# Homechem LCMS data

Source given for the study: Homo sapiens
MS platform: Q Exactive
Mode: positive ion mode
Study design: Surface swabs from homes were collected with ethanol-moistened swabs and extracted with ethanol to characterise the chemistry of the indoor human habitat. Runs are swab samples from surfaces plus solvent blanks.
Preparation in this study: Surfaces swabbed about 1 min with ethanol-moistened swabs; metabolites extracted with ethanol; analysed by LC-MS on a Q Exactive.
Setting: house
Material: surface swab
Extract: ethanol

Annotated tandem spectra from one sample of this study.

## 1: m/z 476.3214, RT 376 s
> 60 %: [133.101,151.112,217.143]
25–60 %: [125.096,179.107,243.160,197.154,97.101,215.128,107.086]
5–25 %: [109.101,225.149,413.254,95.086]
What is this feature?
Likely formula C24H42O8 ([M+NH4]+, ion C24H46NO8+).
Annotated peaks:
- 95.086 = C7H11+
- 97.101 = C7H13+
- 107.086 = C8H11+
- 109.101 = C8H13+
- 151.112 = C10H15O+
- 179.107 = C11H15O2+
- 197.154 = C12H21O2+
- 215.128 = C11H19O4+
- 217.143 = C11H21O4+
- 225.149 = C13H21O3+
- 243.160 = C13H23O4+
- 413.254 = C22H37O7+ loss of C2H9NO

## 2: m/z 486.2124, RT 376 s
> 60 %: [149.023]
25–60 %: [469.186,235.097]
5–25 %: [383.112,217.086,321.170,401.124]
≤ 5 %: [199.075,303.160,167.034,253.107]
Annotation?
Likely formula C26H28O8 ([M+NH4]+, ion C26H32NO8+).
Annotated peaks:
- 149.023 = C8H5O3+
- 199.075 = C13H11O2+
- 217.086 = C13H13O3+
- 235.097 = C13H15O4+
- 321.170 = C18H25O5+
- 383.112 = C21H19O7+
- 401.124 = C21H21O8+ loss of C5H11N
- 469.186 = C26H29O8+ loss of NH3
Structure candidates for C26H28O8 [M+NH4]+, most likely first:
- 0.27 CC1(C)COC(=O)c2ccccc2C(=O)OCC(C)(C)COC(=O)c2ccccc2C(=O)OC1
- 0.09 CC1(C)COC(=O)c2ccc(cc2)C(=O)OCC(C)(C)COC(=O)c2ccc(cc2)C(=O)OC1
- 0.08 CC1(C)COC(=O)c2cccc(c2)C(=O)OCC(C)(C)COC(=O)c2cccc(c2)C(=O)OC1
- 0.07 O=C1OCCCCCOC(=O)c2ccc(cc2)C(=O)OCCCCCOC(=O)c2ccc1cc2
- 0.49 other

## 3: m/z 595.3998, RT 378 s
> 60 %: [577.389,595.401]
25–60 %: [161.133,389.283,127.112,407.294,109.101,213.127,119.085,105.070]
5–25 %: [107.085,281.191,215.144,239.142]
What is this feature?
Tentative composition C37H55O6+. This ion alone may not settle the call.
Annotated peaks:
- 105.070 = C8H9+
- 107.085 = C8H11+
- 109.101 = C8H13+
- 119.085 = C9H11+
- 127.112 = C8H15O+
- 161.133 = C12H17+
- 213.127 = C15H17O+
- 215.144 = C15H19O+
- 239.142 = C17H19O+
- 281.191 = C20H25O+
- 389.283 = C28H37O+
- 407.294 = C28H39O2+
- 577.389 = C37H53O5+ loss of H2O
- 595.401 = C37H55O6+ (precursor)

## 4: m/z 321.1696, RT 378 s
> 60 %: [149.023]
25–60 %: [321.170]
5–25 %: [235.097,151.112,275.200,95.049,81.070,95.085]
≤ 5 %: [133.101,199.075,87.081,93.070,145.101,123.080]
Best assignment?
Tentative composition C18H25O5+. Co-elutes with 2, which gives this ion as a fragment: possibly formed in the source.
Annotated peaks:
- 81.070 = C6H9+
- 95.049 = C6H7O+
- 95.085 = C7H11+
- 149.023 = C8H5O3+
- 151.112 = C10H15O+
- 235.097 = C13H15O4+ loss of C5H10O
- 321.170 = C18H25O5+ (precursor)

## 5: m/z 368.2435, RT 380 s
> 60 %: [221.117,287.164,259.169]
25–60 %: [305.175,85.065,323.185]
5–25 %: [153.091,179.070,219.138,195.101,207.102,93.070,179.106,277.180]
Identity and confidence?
Likely formula C20H30O5 ([M+NH4]+, ion C20H34NO5+).
Annotated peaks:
- 85.065 = C5H9O+
- 93.070 = C7H9+
- 153.091 = C9H13O2+
- 179.070 = C10H11O3+
- 179.106 = C11H15O2+
- 195.101 = C11H15O3+
- 207.102 = C12H15O3+
- 219.138 = C14H19O2+
- 221.117 = C13H17O3+
- 259.169 = C17H23O2+
- 277.180 = C17H25O3+ loss of C3H9NO2
- 287.164 = C18H23O3+ loss of C2H11NO2
- 305.175 = C18H25O4+ loss of C2H9NO
- 323.185 = C18H27O5+ loss of C2H7N

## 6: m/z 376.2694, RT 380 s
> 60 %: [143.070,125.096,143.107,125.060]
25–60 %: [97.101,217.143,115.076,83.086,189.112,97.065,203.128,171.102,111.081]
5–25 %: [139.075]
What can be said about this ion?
Likely formula C19H34O6 ([M+NH4]+, ion C19H38NO6+). Likely class: Fatty Acyls.
Annotated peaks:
- 83.086 = C6H11+
- 97.065 = C6H9O+
- 97.101 = C7H13+
- 111.081 = C7H11O+
- 115.076 = C6H11O2+
- 125.060 = C7H9O2+
- 139.075 = C8H11O2+
- 143.070 = C7H11O3+
- 143.107 = C8H15O2+
- 171.102 = C9H15O3+
- 189.112 = C9H17O4+
- 203.128 = C10H19O4+
- 217.143 = C11H21O4+

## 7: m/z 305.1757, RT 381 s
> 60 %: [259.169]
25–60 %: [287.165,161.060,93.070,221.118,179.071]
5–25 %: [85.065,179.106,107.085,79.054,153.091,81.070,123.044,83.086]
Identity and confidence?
Composition C18H25O4+; not identified further.
Annotated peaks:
- 79.054 = C6H7+
- 81.070 = C6H9+
- 83.086 = C6H11+
- 85.065 = C5H9O+
- 93.070 = C7H9+
- 107.085 = C8H11+
- 123.044 = C7H7O2+
- 153.091 = C9H13O2+
- 161.060 = C10H9O2+
- 179.071 = C10H11O3+
- 179.106 = C11H15O2+
- 221.118 = C13H17O3+ loss of C5H8O
- 259.169 = C17H23O2+ loss of CH2O2
- 287.165 = C18H23O3+ loss of H2O

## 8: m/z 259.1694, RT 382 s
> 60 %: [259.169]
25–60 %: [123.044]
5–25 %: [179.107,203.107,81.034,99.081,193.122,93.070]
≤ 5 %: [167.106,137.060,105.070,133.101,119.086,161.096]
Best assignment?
Composition C17H23O2+; not identified further.
Annotated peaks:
- 81.034 = C5H5O+
- 93.070 = C7H9+
- 99.081 = C6H11O+
- 105.070 = C8H9+
- 119.086 = C9H11+
- 123.044 = C7H7O2+
- 137.060 = C8H9O2+
- 161.096 = C11H13O+ loss of C6H10O
- 167.106 = C10H15O2+ loss of C7H8
- 179.107 = C11H15O2+ loss of C6H8
- 193.122 = C12H17O2+ loss of C5H6
- 203.107 = C13H15O2+ loss of C4H8
- 259.169 = C17H23O2+ (precursor)
